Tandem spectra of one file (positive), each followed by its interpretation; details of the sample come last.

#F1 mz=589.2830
strong (>30%): 147.0759 [C5H11N2O3+] 231.0614 260.1602 [C11H22N3O4+] 302.1346 [C12H20N3O6+] 330.1288 [C13H20N3O7+]
medium (5-30%): 130.0491 [C5H8NO3+] 203.0654 [C7H11N2O5+] 230.0770 [C8H12N3O5+] 284.1229 [C12H18N3O5+] 443.2155
What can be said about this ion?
C24H41N6O11+; most likely C24H40N6O11 as [M+H]+. No structure assigned. RT = 1.6 min

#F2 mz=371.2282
strong (>30%): 129.1016 [C6H13N2O+]
medium (5-30%): 70.0660 84.0819 141.1029 [C7H13N2O+] 155.0807 [C7H11N2O2+] 157.1007 [C12H13+] 240.1337 [C11H18N3O3+] 258.1441 [C11H20N3O4+] 270.1830 371.2278 [C17H31N4O5+ (precursor)]
Identity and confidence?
The ion is C17H31N4O5+. RT = 1.8 min.
Ranked candidates: 6% Glu-Lys-Leu, CC(C)CC(NC(=O)C(CCCCN)NC(=O)C(N)CCC(=O)O)C(=O)O as [M+H-H2O]+; 4% CC(C)CC(NC(=O)C(CCCCN)NC(=O)C1CCC(=O)N1)C(=O)O as [M+H]+ (in silico); 4% Glu-Lys-Ile, CCC(C)C(NC(=O)C(CCCCN)NC(=O)C(N)CCC(=O)O)C(=O)O as [M+H-H2O]+; 86% other

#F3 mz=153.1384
strong (>30%): 95.0601 [C5H7N2+ (C4H10 lost)] 110.0838 153.1382 [C9H17N2+ (precursor)]
medium (5-30%): 109.0755 [C6H9N2+ (C3H8 lost)] 111.0871 123.0921 [C7H11N2+ (C2H6 lost)]
weak (<5%): 137.1055
What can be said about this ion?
The ion is C9H17N2+. RT = 1.9 min

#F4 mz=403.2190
strong (>30%): 86.0966 [C5H12N+] 129.1014 [C6H13N2O+] 187.1069 [C8H15N2O3+] 247.1282 [C10H19N2O5+]
medium (5-30%): 72.0818 130.1030 134.0427 142.0838 157.0984 248.1314
Which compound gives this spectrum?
C17H31N4O7+; most likely C17H30N4O7 as [M+H]+. No structure assigned. RT = 2.0 min.
Ranked candidates for C17H30N4O7 [M+H]+: 18% CC(C)CC(NC(=O)C(NC(=O)CN)C(C)C)C(=O)NC(CC(=O)O)C(=O)O (in silico); 3% CCC(C)C(NC(=O)C(NC(=O)CN)C(C)C)C(=O)NC(CC(=O)O)C(=O)O (in silico); 79% other

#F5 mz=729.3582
strong (>30%): 227.1130 729.3547 [C34H49N8O10+ (precursor)]
medium (5-30%): 124.0880 228.1147 233.1307 356.1570 566.2988 567.2946 626.3315 [C31H44N7O7+] 654.3274
What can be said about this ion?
C34H49N8O10+; most likely C34H48N8O10 as [M+H]+. No structure assigned. RT = 2.2 min

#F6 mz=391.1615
strong (>30%): 146.0596 [C9H8NO+] 188.0706 [C11H10NO2+]
medium (5-30%): 102.0547 [C4H8NO2+] 141.0631 144.0795 [C10H10N+] 159.0901 189.0737 205.0966 [C11H13N2O2+]
weak (<5%): 132.0835 147.0605
Which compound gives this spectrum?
C18H23N4O6+; most likely C18H22N4O6 as [M+H]+. No structure assigned. RT = 2.2 min.
Ranked candidates for C18H22N4O6 [M+H]+: 30% NCC(=O)NC(CCC(=O)O)C(=O)NC(Cc1c[nH]c2ccccc12)C(=O)O; 5% NC(CCC(=O)O)C(=O)NCC(=O)NC(Cc1c[nH]c2ccccc12)C(=O)O; 65% other

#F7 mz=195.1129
strong (>30%): 135.0911 [C8H11N2+ (C2H4O2 lost)] 136.0986 [C8H12N2+•] 149.1072 [C9H13N2+ (CH2O2 lost)] 150.1144 [C9H14N2+•] 195.1117 [C10H15N2O2+ (precursor)]
medium (5-30%): 107.0489 [C7H7O+ (C3H8N2O lost)] 121.0755 [C7H9N2+ (C3H6O2 lost)] 135.0452 151.1224 [C9H15N2+ (CO2 lost)] 177.1003
Best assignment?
C10H15N2O2+; most likely C10H14N2O2 as [M+H]+. No structure assigned. RT = 2.6 min

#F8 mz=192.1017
strong (>30%): 134.0604 [C8H8NO+ (C3H6O lost)] 150.0906 [C9H12NO+ (C2H2O lost)] 192.1020 [C11H14NO2+ (precursor)]
medium (5-30%): 108.0811 [C7H10N+ (C4H4O2 lost)] 122.0603 [C7H8NO+ (C4H6O lost)] 135.0435 [C8H7O2+ (C3H7N lost)] 139.0626 [C7H9NO2+•] 151.0939 164.0719 181.0727
Best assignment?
The ion is C11H14NO2+. RT = 2.7 min

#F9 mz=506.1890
strong (>30%): 102.0541 [C4H8NO2+] 159.0911 [C10H11N2+] 188.0699 [C11H10NO2+]
medium (5-30%): 132.0793 145.0603 [C5H9N2O3+] 173.0560 [C6H9N2O4+] 189.0752 205.0959 [C11H13N2O2+] 270.1247 [C17H18O3+•] 316.1281 [C16H18N3O4+]
Annotation?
C22H28N5O9+; most likely C22H27N5O9 as [M+H]+. No structure assigned. RT = 2.7 min.
Ranked candidates for C22H27N5O9 [M+H]+: 21% NC(CC(=O)O)C(=O)NCC(=O)NC(CCC(=O)O)C(=O)NC(Cc1c[nH]c2ccccc12)C(=O)O (in silico); 79% other

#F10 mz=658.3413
strong (>30%): 195.0767 [C9H11N2O3+] 212.1031 [C9H14N3O3+] 324.1200 326.1698 [C15H24N3O5+] 341.1462 440.2147 539.2830 [C24H39N6O8+]
medium (5-30%): 227.1039 [C11H11N6+] 423.1890 658.3366 [C28H48N7O11+ (precursor)]
Which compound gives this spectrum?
C28H48N7O11+; most likely C28H47N7O11 as [M+H]+. No structure assigned. RT = 2.7 min.
Ranked candidates for C28H47N7O11 [M+H]+: 19% CC(C)C(NC(=O)C(CCC(=O)O)NC(=O)C1CCCN1C(=O)C(N)CC(N)=O)C(=O)NC(C(=O)NC(C(=O)O)C(C)O)C(C)C (in silico); 81% other

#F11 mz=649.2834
strong (>30%): 120.0809 [C8H10N+] 649.2826 [C29H41N6O11+ (precursor)]
medium (5-30%): 102.0545 [C4H8NO2+] 129.1023 [C6H13N2O+] 130.0850 147.1125 [C6H15N2O2+] 227.0663 294.1807 [C15H24N3O3+] 356.1102 405.2125
Annotation?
C29H41N6O11+; most likely C29H40N6O11 as [M+H]+. No structure assigned. RT = 2.8 min.
Ranked candidates for C29H40N6O11 [M+H]+: 22% NCCCCC(NC(=O)C(Cc1ccccc1)NC(=O)C(CCC(=O)O)NC(=O)C(CC(=O)O)NC(=O)C1CCC(=O)N1)C(=O)O (in silico); 78% other

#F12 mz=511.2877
strong (>30%): 141.1022 [C7H13N2O+] 169.0970 [C8H13N2O2+] 183.1482 [C10H19N2O+] 213.0880 [C10H9N6+] 230.1140 [C9H16N3O4+] 282.1807 [C14H24N3O3+] 325.1871 [C15H25N4O4+] 326.1746 [C20H24NO3+] 396.2262 511.2849 [C23H39N6O7+ (precursor)]
What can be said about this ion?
C23H39N6O7+; most likely C23H38N6O7 as [M+H]+. No structure assigned. RT = 2.8 min.
Ranked candidates for C23H38N6O7 [M+H]+: 17% CC(C)CC(NC(=O)C1CCCN1C(=O)C(C)N)C(=O)NC(CC(N)=O)C(=O)N1CCCC1C(=O)O (in silico); 83% other

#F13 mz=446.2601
strong (>30%): 143.0816 [C6H11N2O2+] 171.0757 [C7H11N2O3+] 173.1273 [C8H17N2O2+] 188.1019 [C7H14N3O3+] 198.0869 [C8H12N3O3+] 216.0981 [C8H14N3O4+]
medium (5-30%): 129.0652 [C5H9N2O2+] 129.1034 201.1228 [C9H17N2O3+] 269.1608 [C12H21N4O3+]
What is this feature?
C19H36N5O7+; most likely C19H35N5O7 as [M+H]+. No structure assigned. RT = 2.9 min.
Ranked candidates for C19H35N5O7 [M+H]+: 9% CC(C)CC(NC(=O)C(NC(=O)C(NC(=O)C(N)CC(N)=O)C(C)O)C(C)C)C(=O)O (in silico); 5% CCC(C)C(NC(=O)C(NC(=O)C(NC(=O)C(N)CC(N)=O)C(C)O)C(C)C)C(=O)O (in silico); 86% other

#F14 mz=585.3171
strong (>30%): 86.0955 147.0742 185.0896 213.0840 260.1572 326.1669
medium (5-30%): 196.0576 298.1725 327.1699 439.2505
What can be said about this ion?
Not annotated. RT = 3.2 min

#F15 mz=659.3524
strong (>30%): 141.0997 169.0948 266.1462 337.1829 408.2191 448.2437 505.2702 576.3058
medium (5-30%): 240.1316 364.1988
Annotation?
Not annotated. RT = 3.2 min

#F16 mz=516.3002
strong (>30%): 86.0962 [C5H12N+] 143.1167 171.1116 [C8H15N2O2+] 185.1644 [C10H21N2O+] 247.1269 270.1794 [C13H24N3O3+]
medium (5-30%): 72.0807 [C4H10N+] 129.1014 [C6H13N2O+] 213.1586 [C11H21N2O2+] 271.1802
Which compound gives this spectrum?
C23H42N5O8+; most likely C23H41N5O8 as [M+H]+. No structure assigned. RT = 3.6 min

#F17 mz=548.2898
strong (>30%): 201.1223 [C9H17N2O3+] 215.1371 229.1165 [C8H15N5O3+•]
medium (5-30%): 145.0956 161.0896 173.0900 189.0853 202.1252 219.1322 312.1543 [C14H22N3O5+]
What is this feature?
C23H42N5O10+; most likely C23H41N5O10 as [M+H]+. No structure assigned. RT = 3.6 min

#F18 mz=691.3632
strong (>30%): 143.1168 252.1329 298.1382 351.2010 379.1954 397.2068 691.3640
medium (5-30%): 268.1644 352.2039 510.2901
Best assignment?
Unknown. RT = 3.7 min

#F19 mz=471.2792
strong (>30%): 183.1490 [C10H19N2O+] 199.1068 [C9H15N2O3+] 214.1007 227.1008 243.1333 [C11H19N2O4+] 358.1951 [C16H28N3O6+]
medium (5-30%): 197.1281 [C10H17N2O2+] 211.1439 [C11H19N2O2+] 359.1991 471.2810 [C22H39N4O7+ (precursor)]
Identity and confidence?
C22H39N4O7+; most likely C22H38N4O7 as [M+H]+. No structure assigned. RT = 3.8 min

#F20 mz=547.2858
strong (>30%): 127.0858 [C6H11N2O+] 155.0805 [C7H11N2O2+]
medium (5-30%): 156.0835 183.1482 [C10H19N2O+] 221.0913 [C11H13N2O3+] 240.1696 [C12H22N3O2+] 246.0751 [C13H12NO4+] 263.1011 [C13H15N2O4+] 268.1642 [C13H22N3O3+] 280.1283 [C13H18N3O4+]
Which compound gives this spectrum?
C26H39N6O7+; most likely C26H38N6O7 as [M+H]+. No structure assigned. Likely class: Polypeptides. RT = 3.9 min.
Ranked candidates for C26H38N6O7 [M+H]+: 15% CC(C)CC(NC(=O)C1CCCN1C(=O)CN)C(=O)NC(CC(N)=O)C(=O)NC(Cc1ccccc1)C(=O)O (in silico); 85% other

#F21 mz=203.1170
strong (>30%): 144.0801 [C10H10N+ (C2H5NO lost)]
medium (5-30%): 117.0681 143.0733 [C10H9N+•] 145.0821
weak (<5%): 115.0527 155.0580
Annotation?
Neutral formula C12H14N2O ([M+H]+); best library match N-Acetyltryptamine, SMILES CC(=O)NCCc1c[nH]c2ccccc12. Regioisomers cannot be ruled out by MS2. RT = 4.0 min

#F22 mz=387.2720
strong (>30%): 205.1305 [C10H18N2NaO+]
medium (5-30%): 178.1195 [C9H17NNaO+] 206.1326
What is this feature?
The ion is C20H36N4NaO2+. RT = 4.1 min

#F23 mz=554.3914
strong (>30%): 169.1333 [C9H17N2O+] 183.1487 [C10H19N2O+] 197.1281 [C10H17N2O2+] 211.1440 [C11H19N2O2+] 245.1864 [C12H25N2O3+] 310.2128 [C16H28N3O3+] 441.3080 554.3907 [C28H52N5O6+ (precursor)]
medium (5-30%): 311.2159 423.2979
What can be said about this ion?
C28H52N5O6+; most likely C28H51N5O6 as [M+H]+. No structure assigned. RT = 4.4 min

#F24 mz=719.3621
strong (>30%): 120.0802 [C8H10N+] 213.0864 [C9H13N2O4+] 360.1558 [C18H22N3O5+]
medium (5-30%): 185.0917 [C8H13N2O3+] 233.1654 [C14H21N2O+] 361.1584 445.2468 [C28H33N2O3+] 473.2410 588.2659 [C28H38N5O9+] 719.3626 [C34H51N6O11+ (precursor)]
What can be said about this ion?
C34H51N6O11+; most likely C34H50N6O11 as [M+H]+. No structure assigned. RT = 4.4 min

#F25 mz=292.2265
strong (>30%): 274.2147 [C18H28NO+ (H2O lost)] 292.2275 [C18H30NO2+ (precursor)]
medium (5-30%): 120.0801 [C8H10N+] 163.1343 [C11H17N+•] 176.1434 [C12H18N+] 246.2204 [C17H28N+ (CH2O2 lost)] 275.2181
weak (<5%): 136.0740 165.0506 190.1592 [C13H20N+]
What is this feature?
C18H30NO2+; most likely C18H29NO2 as [M+H]+. No structure assigned. RT = 4.7 min

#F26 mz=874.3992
strong (>30%): 177.1019 [C10H13N2O+] 205.0970 [C11H13N2O2+] 334.1389 447.2232
medium (5-30%): 120.0814 [C8H10N+] 263.1006 281.1123 [C13H17N2O5+] 335.1440 428.1807 448.2284
Which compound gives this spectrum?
C44H56N7O12+; most likely C44H55N7O12 as [M+H]+. No structure assigned. RT = 5.0 min.
Ranked candidates for C44H55N7O12 [M+H]+: 16% CCC(C)C(NC(=O)C(CCC(=O)O)NC(=O)C(Cc1ccccc1)NC(=O)CN)C(=O)NC(Cc1ccccc1)C(=O)NC(CC(=O)O)C(=O)NC(Cc1ccccc1)C(=O)O (in silico); 84% other

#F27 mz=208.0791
strong (>30%): 165.0245 [C8H7NOS+•] 178.0326 [C9H8NOS+ (C2H6 lost)] 208.0794 [C11H14NOS+ (precursor)]
medium (5-30%): 152.0195 165.9954 166.0267 192.0485 193.0560 [C10H11NOS+•]
weak (<5%): 179.0351
What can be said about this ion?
C11H14NOS+; most likely C11H13NOS as [M+H]+. No structure assigned. RT = 5.6 min

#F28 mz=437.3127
strong (>30%): 110.0712 [C5H8N3+] 156.0767 [C6H10N3O2+]
medium (5-30%): 122.0695 164.0838 [C10H12O2+•] 181.1057 210.0876 [C9H12N3O3+] 211.2060 [C14H27O+] 227.1142 [C9H15N4O3+] 282.2402 437.3136 [C23H41N4O4+ (precursor)]
Identity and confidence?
C23H41N4O4+; most likely C23H40N4O4 as [M+H]+. No structure assigned. Likely class: Peptidomimetics. RT = 6.1 min.
Ranked candidates for C23H40N4O4 [M+H]+: 22% CCCCCCCCCCCCCC(=O)NCCC(=O)NC(Cc1cnc[nH]1)C(=O)O (in silico); 78% other

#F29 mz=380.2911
strong (>30%): 109.0757 [C6H9N2+] 170.0918 [C7H12N3O2+] 380.2914 [C21H38N3O3+ (precursor)]
medium (5-30%): 126.1028 [C6H12N3+] 153.0659 [C7H9N2O2+] 334.2787 336.2998 [C20H38N3O+ (CO2 lost)] 337.3074
weak (<5%): 96.0675 97.0761 [C5H9N2+]
Which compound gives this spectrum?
C21H38N3O3+; most likely C21H37N3O3 as [M+H]+. No structure assigned. RT = 6.2 min.
Ranked candidates for C21H37N3O3 [M+H]+: 22% CCCCCCCCCCCCCC(=O)NC(Cc1cncn1C)C(=O)O (in silico); 78% other

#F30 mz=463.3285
strong (>30%): 110.0704 [C5H8N3+] 156.0766 [C6H10N3O2+]
medium (5-30%): 157.0764 [C10H9N2+] 164.0822 [C8H10N3O+] 181.1065 210.0863 [C9H12N3O3+] 227.1121 266.2507 308.2593 [C19H34NO2+] 463.3310 [C25H43N4O4+ (precursor)]
What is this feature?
C25H43N4O4+; most likely C25H42N4O4 as [M+H]+. No structure assigned. Likely class: Peptidomimetics. RT = 6.3 min

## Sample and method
Source given for the study: food metagenome
Acquired on: maXis
Sample: material: ground meat; method: C18 RP-UHPLC, positive ESI, maXis Impact; strain: conventional ground beef; extract: ethanol-water (19:1)
Study: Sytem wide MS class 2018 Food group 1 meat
